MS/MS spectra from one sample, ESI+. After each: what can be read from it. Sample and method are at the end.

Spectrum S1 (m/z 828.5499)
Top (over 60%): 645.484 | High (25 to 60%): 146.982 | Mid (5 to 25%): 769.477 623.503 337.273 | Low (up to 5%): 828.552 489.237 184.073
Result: C46H80NNaO8P+; most likely C46H80NO8P as [M+Na]+. No structure assigned. Likely class: Glycerophospholipids. Estimated probability 0.99. Elutes at 17.5 min.
Fragment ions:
  m/z 828.552 C46H80NNaO8P+ (precursor)
  m/z 769.477 C43H71NaO8P+
  m/z 489.237 C25H39NaO6P+
  m/z 337.273 C21H37O3+
  m/z 146.982 C2H5NaO4P+

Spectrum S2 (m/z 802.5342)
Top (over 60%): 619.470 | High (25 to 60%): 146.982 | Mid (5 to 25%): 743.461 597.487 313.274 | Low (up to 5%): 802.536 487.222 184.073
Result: C44H78NNaO8P+; most likely C44H78NO8P as [M+Na]+. No structure assigned. Likely class: Glycerophospholipids. Estimated probability 0.99. Elutes at 17.6 min.
Fragment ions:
  m/z 802.536 C44H78NNaO8P+ (precursor)
  m/z 743.461 C41H69NaO8P+
  m/z 597.487 C39H65O4+
  m/z 487.222 C25H37NaO6P+
  m/z 313.274 C19H37O3+
  m/z 146.982 C2H5NaO4P+

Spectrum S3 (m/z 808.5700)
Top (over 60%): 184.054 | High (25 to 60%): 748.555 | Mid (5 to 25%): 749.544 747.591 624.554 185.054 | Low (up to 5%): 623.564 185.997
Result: Unassigned. Elutes at 17.7 min.

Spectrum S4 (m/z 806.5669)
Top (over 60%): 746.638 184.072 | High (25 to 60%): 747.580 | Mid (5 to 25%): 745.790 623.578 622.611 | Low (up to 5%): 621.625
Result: [M+H]+ of PC 38:6, C46H80NO8P (rule-based lipid annotation). Elutes at 17.8 min.
Fragment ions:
  m/z 184.072 C9H12O4+•

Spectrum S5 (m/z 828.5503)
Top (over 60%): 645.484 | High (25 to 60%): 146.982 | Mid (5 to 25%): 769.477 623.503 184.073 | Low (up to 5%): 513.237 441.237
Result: C46H80NNaO8P+; most likely C46H80NO8P as [M+Na]+. No structure assigned. Likely class: Glycerophospholipids. Estimated probability 0.98. Elutes at 18.5 min.
Fragment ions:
  m/z 769.477 C43H71NaO8P+
  m/z 623.503 C41H67O4+
  m/z 513.237 C27H39NaO6P+
  m/z 146.982 C2H5NaO4P+

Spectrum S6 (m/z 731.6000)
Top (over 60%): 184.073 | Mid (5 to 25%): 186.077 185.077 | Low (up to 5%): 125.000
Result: The ion is C41H84N2O6P+. Likely class: Sphingolipids. Estimated probability 1.00. Elutes at 18.7 min.
Fragment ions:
  m/z 184.073 C5H15NO4P+

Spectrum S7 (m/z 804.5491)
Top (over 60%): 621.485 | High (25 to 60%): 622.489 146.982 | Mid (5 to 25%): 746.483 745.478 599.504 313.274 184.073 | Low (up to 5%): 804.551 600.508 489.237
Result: C44H80NNaO8P+; most likely C44H80NO8P as [M+Na]+. No structure assigned. Likely class: Glycerophospholipids. Estimated probability 0.94. Elutes at 18.7 min.
Fragment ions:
  m/z 804.551 C44H80NNaO8P+ (precursor)
  m/z 745.478 C41H71NaO8P+
  m/z 599.504 C39H67O4+
  m/z 489.237 C25H39NaO6P+
  m/z 313.274 C19H37O3+
  m/z 146.982 C2H5NaO4P+

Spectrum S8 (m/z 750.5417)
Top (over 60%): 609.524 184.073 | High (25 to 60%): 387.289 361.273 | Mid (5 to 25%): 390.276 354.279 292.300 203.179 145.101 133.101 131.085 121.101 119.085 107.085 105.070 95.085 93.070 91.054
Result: The ion is C43H77NO7P+. Likely class: Glycerophospholipids. Estimated probability 0.99. Elutes at 20.1 min.
Fragment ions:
  m/z 609.524 C41H69O3+
  m/z 390.276 C20H41NO4P+
  m/z 387.289 C25H39O3+
  m/z 361.273 C23H37O3+
  m/z 354.279 C24H36NO+
  m/z 292.300 C20H38N+
  m/z 203.179 C15H23+
  m/z 184.073 C5H15NO4P+
  m/z 145.101 C11H13+
  m/z 133.101 C10H13+
  m/z 131.085 C10H11+
  m/z 121.101 C9H13+
  m/z 119.085 C9H11+
  m/z 107.085 C8H11+
  m/z 105.070 C8H9+
  m/z 95.085 C7H11+
  m/z 93.070 C7H9+
  m/z 91.054 C7H7+

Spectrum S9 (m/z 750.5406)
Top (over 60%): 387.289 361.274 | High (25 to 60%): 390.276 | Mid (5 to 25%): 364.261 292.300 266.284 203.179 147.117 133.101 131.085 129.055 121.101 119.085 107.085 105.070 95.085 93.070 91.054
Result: The ion is C43H77NO7P+. Likely class: Glycerophospholipids. Estimated probability 1.00. Elutes at 20.3 min.
Fragment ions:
  m/z 390.276 C20H41NO4P+
  m/z 387.289 C25H39O3+
  m/z 364.261 C18H39NO4P+
  m/z 361.274 C23H37O3+
  m/z 292.300 C20H38N+
  m/z 266.284 C18H36N+
  m/z 203.179 C15H23+
  m/z 147.117 C11H15+
  m/z 133.101 C10H13+
  m/z 131.085 C10H11+
  m/z 129.055 C6H9O3+
  m/z 121.101 C9H13+
  m/z 119.085 C9H11+
  m/z 107.085 C8H11+
  m/z 105.070 C8H9+
  m/z 95.085 C7H11+
  m/z 93.070 C7H9+
  m/z 91.054 C7H7+

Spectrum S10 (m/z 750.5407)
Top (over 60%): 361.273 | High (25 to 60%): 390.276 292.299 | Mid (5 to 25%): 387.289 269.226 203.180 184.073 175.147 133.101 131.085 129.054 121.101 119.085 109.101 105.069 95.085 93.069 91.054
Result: The ion is C43H77NO7P+. Likely class: Glycerophospholipids. Estimated probability 1.00. Elutes at 20.5 min.
Fragment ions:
  m/z 390.276 C20H41NO4P+
  m/z 387.289 C25H39O3+
  m/z 361.273 C23H37O3+
  m/z 292.299 C20H38N+
  m/z 269.226 C20H29+
  m/z 203.180 C15H23+
  m/z 184.073 C5H15NO4P+
  m/z 175.147 C13H19+
  m/z 133.101 C10H13+
  m/z 131.085 C10H11+
  m/z 129.054 C6H9O3+
  m/z 121.101 C9H13+
  m/z 119.085 C9H11+
  m/z 109.101 C8H13+
  m/z 105.069 C8H9+
  m/z 95.085 C7H11+
  m/z 93.069 C7H9+
  m/z 91.054 C7H7+

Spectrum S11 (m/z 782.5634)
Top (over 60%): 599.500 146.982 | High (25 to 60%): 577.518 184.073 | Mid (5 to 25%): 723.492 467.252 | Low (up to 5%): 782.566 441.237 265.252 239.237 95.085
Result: Lipid PC 34:1 (C42H82NO8P, [M+Na]+); chains and positions are not fixed. Estimated probability 0.97. Elutes at 20.6 min.
Fragment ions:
  m/z 782.566 C42H82NNaO8P+ (precursor)
  m/z 723.492 C39H73NaO8P+
  m/z 599.500 C37H68NaO4+
  m/z 467.252 C23H41NaO6P+
  m/z 146.982 C2H5NaO4P+

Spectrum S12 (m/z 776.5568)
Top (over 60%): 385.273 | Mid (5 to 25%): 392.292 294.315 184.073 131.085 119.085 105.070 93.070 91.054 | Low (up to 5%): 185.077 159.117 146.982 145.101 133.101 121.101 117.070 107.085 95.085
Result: The ion is C45H79NO7P+. Likely class: Glycerophospholipids. Estimated probability 1.00. Elutes at 21.5 min.
Fragment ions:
  m/z 392.292 C20H43NO4P+
  m/z 385.273 C25H37O3+
  m/z 294.315 C20H40N+
  m/z 184.073 C5H15NO4P+
  m/z 145.101 C11H13+
  m/z 133.101 C10H13+
  m/z 131.085 C10H11+
  m/z 119.085 C9H11+
  m/z 107.085 C8H11+
  m/z 105.070 C8H9+
  m/z 95.085 C7H11+
  m/z 93.070 C7H9+
  m/z 91.054 C7H7+

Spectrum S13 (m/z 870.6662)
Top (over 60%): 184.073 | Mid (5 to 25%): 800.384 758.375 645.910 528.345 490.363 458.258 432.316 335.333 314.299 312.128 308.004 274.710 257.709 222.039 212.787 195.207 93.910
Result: No confident match or formula. Elutes at 21.5 min.

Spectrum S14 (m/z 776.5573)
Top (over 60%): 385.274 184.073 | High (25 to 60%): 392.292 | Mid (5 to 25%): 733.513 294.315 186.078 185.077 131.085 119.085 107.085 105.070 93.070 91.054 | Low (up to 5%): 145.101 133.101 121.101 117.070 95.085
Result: The ion is C45H79NO7P+. Likely class: Glycerophospholipids. Estimated probability 1.00. Elutes at 21.7 min.
Fragment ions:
  m/z 733.513 C43H74O7P+
  m/z 392.292 C20H43NO4P+
  m/z 385.274 C25H37O3+
  m/z 294.315 C20H40N+
  m/z 184.073 C5H15NO4P+
  m/z 145.101 C11H13+
  m/z 133.101 C10H13+
  m/z 131.085 C10H11+
  m/z 121.101 C9H13+
  m/z 119.085 C9H11+
  m/z 117.070 C9H9+
  m/z 107.085 C8H11+
  m/z 105.070 C8H9+
  m/z 95.085 C7H11+
  m/z 93.070 C7H9+
  m/z 91.054 C7H7+

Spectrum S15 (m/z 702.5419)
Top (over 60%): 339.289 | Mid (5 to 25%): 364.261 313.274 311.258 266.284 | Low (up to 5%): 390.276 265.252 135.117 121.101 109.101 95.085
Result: C39H77NO7P+; most likely C39H76NO7P as [M+H]+. No structure assigned. Likely class: Glycerophospholipids. Estimated probability 0.99. Elutes at 21.8 min.
Fragment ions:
  m/z 364.261 C18H39NO4P+
  m/z 339.289 C21H39O3+
  m/z 313.274 C19H37O3+
  m/z 311.258 C19H35O3+
  m/z 266.284 C18H36N+

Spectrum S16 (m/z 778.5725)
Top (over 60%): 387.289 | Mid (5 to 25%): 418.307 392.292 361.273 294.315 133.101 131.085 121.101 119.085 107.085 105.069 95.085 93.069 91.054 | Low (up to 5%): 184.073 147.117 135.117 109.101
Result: The ion is C45H81NO7P+. Likely class: Glycerophospholipids. Estimated probability 1.00. Elutes at 22.0 min.
Fragment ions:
  m/z 418.307 C22H45NO4P+
  m/z 392.292 C20H43NO4P+
  m/z 387.289 C25H39O3+
  m/z 361.273 C23H37O3+
  m/z 294.315 C20H40N+
  m/z 184.073 C5H15NO4P+
  m/z 147.117 C11H15+
  m/z 135.117 C10H15+
  m/z 133.101 C10H13+
  m/z 131.085 C10H11+
  m/z 121.101 C9H13+
  m/z 119.085 C9H11+
  m/z 109.101 C8H13+
  m/z 107.085 C8H11+
  m/z 105.069 C8H9+
  m/z 95.085 C7H11+
  m/z 93.069 C7H9+
  m/z 91.054 C7H7+

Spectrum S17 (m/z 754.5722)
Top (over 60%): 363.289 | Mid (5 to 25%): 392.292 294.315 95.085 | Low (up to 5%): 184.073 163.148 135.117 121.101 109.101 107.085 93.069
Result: The ion is C43H81NO7P+. Likely class: Glycerophospholipids. Estimated probability 1.00. Elutes at 22.5 min.
Fragment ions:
  m/z 392.292 C20H43NO4P+
  m/z 363.289 C23H39O3+
  m/z 294.315 C20H40N+
  m/z 95.085 C7H11+

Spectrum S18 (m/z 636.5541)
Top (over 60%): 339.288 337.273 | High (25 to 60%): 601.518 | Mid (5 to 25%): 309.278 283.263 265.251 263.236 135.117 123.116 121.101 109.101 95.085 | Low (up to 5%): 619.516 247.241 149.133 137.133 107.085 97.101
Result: Fragments are those of a diacylglycerol. Mass fits DG 18:1_18:2, C39H70O5, as [M+NH4]+. Elutes at 22.5 min.
Fragment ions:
  m/z 601.518 C39H69O4+
  m/z 339.288 C21H39O3+
  m/z 337.273 C21H37O3+
  m/z 309.278 C20H37O2+
  m/z 283.263 C18H35O2+
  m/z 265.251 C18H33O+
  m/z 263.236 C18H31O+
  m/z 247.241 C18H31+
  m/z 135.117 C10H15+
  m/z 123.116 C9H15+
  m/z 121.101 C9H13+
  m/z 109.101 C8H13+
  m/z 95.085 C7H11+

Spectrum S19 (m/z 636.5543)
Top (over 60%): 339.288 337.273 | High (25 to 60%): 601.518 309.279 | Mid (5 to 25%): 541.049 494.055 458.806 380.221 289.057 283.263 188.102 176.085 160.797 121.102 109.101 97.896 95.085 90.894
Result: [M+NH4]+ of DG 18:1_18:2, C39H70O5 (rule-based lipid annotation). Elutes at 22.6 min.
Fragment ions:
  m/z 601.518 C39H69O4+
  m/z 339.288 C21H39O3+
  m/z 337.273 C21H37O3+
  m/z 309.279 C20H37O2+
  m/z 283.263 C18H35O2+
  m/z 121.102 C9H13+
  m/z 109.101 C8H13+
  m/z 95.085 C7H11+

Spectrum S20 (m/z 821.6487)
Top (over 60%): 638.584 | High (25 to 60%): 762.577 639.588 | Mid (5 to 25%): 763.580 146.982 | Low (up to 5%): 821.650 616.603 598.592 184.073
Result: C46H91N2NaO6P+; most likely C46H91N2O6P as [M+Na]+. No structure assigned. Likely class: Sphingolipids. Estimated probability 0.99. Elutes at 22.7 min.
Fragment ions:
  m/z 821.650 C46H91N2NaO6P+ (precursor)
  m/z 762.577 C43H82NNaO6P+
  m/z 146.982 C2H5NaO4P+

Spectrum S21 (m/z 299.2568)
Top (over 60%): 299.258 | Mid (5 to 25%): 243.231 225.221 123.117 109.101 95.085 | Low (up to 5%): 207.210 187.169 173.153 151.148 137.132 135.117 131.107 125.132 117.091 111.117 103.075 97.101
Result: The ion is C18H35O3+. Likely class: Glycerolipids. Estimated probability 0.99. Elutes at 22.8 min.
Fragment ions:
  m/z 299.258 C18H35O3+ (precursor)
  m/z 243.231 C15H31O2+
  m/z 225.221 C15H29O+
  m/z 207.210 C15H27+
  m/z 187.169 C11H23O2+
  m/z 151.148 C11H19+
  m/z 137.132 C10H17+
  m/z 125.132 C9H17+
  m/z 123.117 C9H15+
  m/z 117.091 C6H13O2+
  m/z 111.117 C8H15+
  m/z 109.101 C8H13+
  m/z 103.075 C5H11O2+
  m/z 97.101 C7H13+
  m/z 95.085 C7H11+

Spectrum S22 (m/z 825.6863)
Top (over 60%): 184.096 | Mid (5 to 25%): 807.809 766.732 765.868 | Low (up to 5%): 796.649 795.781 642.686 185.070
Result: Unknown. Elutes at 22.8 min.

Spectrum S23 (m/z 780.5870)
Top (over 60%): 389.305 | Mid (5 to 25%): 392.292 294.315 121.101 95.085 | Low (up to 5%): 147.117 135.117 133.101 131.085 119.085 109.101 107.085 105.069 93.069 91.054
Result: The ion is C45H83NO7P+. Likely class: Glycerophospholipids. Estimated probability 1.00. Elutes at 22.8 min.
Fragment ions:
  m/z 392.292 C20H43NO4P+
  m/z 389.305 C25H41O3+
  m/z 294.315 C20H40N+
  m/z 121.101 C9H13+
  m/z 95.085 C7H11+
  m/z 93.069 C7H9+

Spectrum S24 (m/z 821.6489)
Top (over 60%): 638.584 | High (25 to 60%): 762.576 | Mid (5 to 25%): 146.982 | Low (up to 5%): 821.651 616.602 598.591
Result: C46H91N2NaO6P+; most likely C46H91N2O6P as [M+Na]+. No structure assigned. Likely class: Sphingolipids. Estimated probability 0.99. Elutes at 23.0 min.
Fragment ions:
  m/z 821.651 C46H91N2NaO6P+ (precursor)
  m/z 762.576 C43H82NNaO6P+
  m/z 146.982 C2H5NaO4P+

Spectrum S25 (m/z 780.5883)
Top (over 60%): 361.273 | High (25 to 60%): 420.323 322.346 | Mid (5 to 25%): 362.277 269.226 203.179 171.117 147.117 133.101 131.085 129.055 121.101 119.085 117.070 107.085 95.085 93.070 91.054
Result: The ion is C45H83NO7P+. Likely class: Glycerophospholipids. Estimated probability 1.00. Elutes at 23.1 min.
Fragment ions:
  m/z 420.323 C22H47NO4P+
  m/z 361.273 C23H37O3+
  m/z 322.346 C22H44N+
  m/z 269.226 C20H29+
  m/z 203.179 C15H23+
  m/z 171.117 C13H15+
  m/z 147.117 C11H15+
  m/z 133.101 C10H13+
  m/z 131.085 C10H11+
  m/z 129.055 C6H9O3+
  m/z 121.101 C9H13+
  m/z 119.085 C9H11+
  m/z 117.070 C9H9+
  m/z 107.085 C8H11+
  m/z 95.085 C7H11+
  m/z 93.070 C7H9+
  m/z 91.054 C7H7+

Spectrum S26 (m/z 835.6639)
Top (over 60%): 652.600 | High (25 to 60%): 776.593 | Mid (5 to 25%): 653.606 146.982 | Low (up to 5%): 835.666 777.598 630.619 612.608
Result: Lipid SM 42:2;O2 (C47H93N2O6P, [M+Na]+); chains and positions are not fixed. Estimated probability 0.94. Elutes at 23.3 min.
Fragment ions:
  m/z 835.666 C47H93N2NaO6P+ (precursor)
  m/z 776.593 C44H84NNaO6P+
  m/z 146.982 C2H5NaO4P+

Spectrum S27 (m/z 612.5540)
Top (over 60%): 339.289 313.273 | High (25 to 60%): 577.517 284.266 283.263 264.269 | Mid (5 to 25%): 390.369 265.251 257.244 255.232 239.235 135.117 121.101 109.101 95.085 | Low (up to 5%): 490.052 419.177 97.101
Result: The ion is C37H74NO5+. Likely class: Glycerolipids. Estimated probability 1.00. Elutes at 23.3 min.
Fragment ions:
  m/z 577.517 C37H69O4+
  m/z 339.289 C21H39O3+
  m/z 313.273 C19H37O3+
  m/z 283.263 C18H35O2+
  m/z 264.269 C18H34N+
  m/z 255.232 C16H31O2+
  m/z 135.117 C10H15+
  m/z 121.101 C9H13+
  m/z 109.101 C8H13+
  m/z 97.101 C7H13+
  m/z 95.085 C7H11+

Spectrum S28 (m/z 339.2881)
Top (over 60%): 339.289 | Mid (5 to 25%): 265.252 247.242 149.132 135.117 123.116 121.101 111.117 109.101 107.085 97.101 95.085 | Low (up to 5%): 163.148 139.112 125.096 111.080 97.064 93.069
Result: The ion is C21H39O3+. Estimated probability 1.00. Elutes at 23.4 min.
Fragment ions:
  m/z 339.289 C21H39O3+ (precursor)
  m/z 265.252 C18H33O+
  m/z 247.242 C18H31+
  m/z 163.148 C12H19+
  m/z 149.132 C11H17+
  m/z 139.112 C9H15O+
  m/z 135.117 C10H15+
  m/z 125.096 C8H13O+
  m/z 123.116 C9H15+
  m/z 121.101 C9H13+
  m/z 111.117 C8H15+
  m/z 111.080 C7H11O+
  m/z 109.101 C8H13+
  m/z 107.085 C8H11+
  m/z 97.101 C7H13+
  m/z 97.064 C6H9O+
  m/z 95.085 C7H11+
  m/z 93.069 C7H9+

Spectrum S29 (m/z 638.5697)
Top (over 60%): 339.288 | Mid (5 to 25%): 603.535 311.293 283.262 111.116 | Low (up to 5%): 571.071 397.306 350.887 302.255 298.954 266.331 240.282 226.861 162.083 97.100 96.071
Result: [M+NH4]+ of DG 18:1_18:1, C39H72O5 (rule-based lipid annotation). Elutes at 23.4 min.
Fragment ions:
  m/z 603.535 C39H71O4+
  m/z 339.288 C21H39O3+
  m/z 311.293 C20H39O2+
  m/z 283.262 C18H35O2+
  m/z 111.116 C8H15+

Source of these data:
Acquired on: LTQ Velos ETD
Study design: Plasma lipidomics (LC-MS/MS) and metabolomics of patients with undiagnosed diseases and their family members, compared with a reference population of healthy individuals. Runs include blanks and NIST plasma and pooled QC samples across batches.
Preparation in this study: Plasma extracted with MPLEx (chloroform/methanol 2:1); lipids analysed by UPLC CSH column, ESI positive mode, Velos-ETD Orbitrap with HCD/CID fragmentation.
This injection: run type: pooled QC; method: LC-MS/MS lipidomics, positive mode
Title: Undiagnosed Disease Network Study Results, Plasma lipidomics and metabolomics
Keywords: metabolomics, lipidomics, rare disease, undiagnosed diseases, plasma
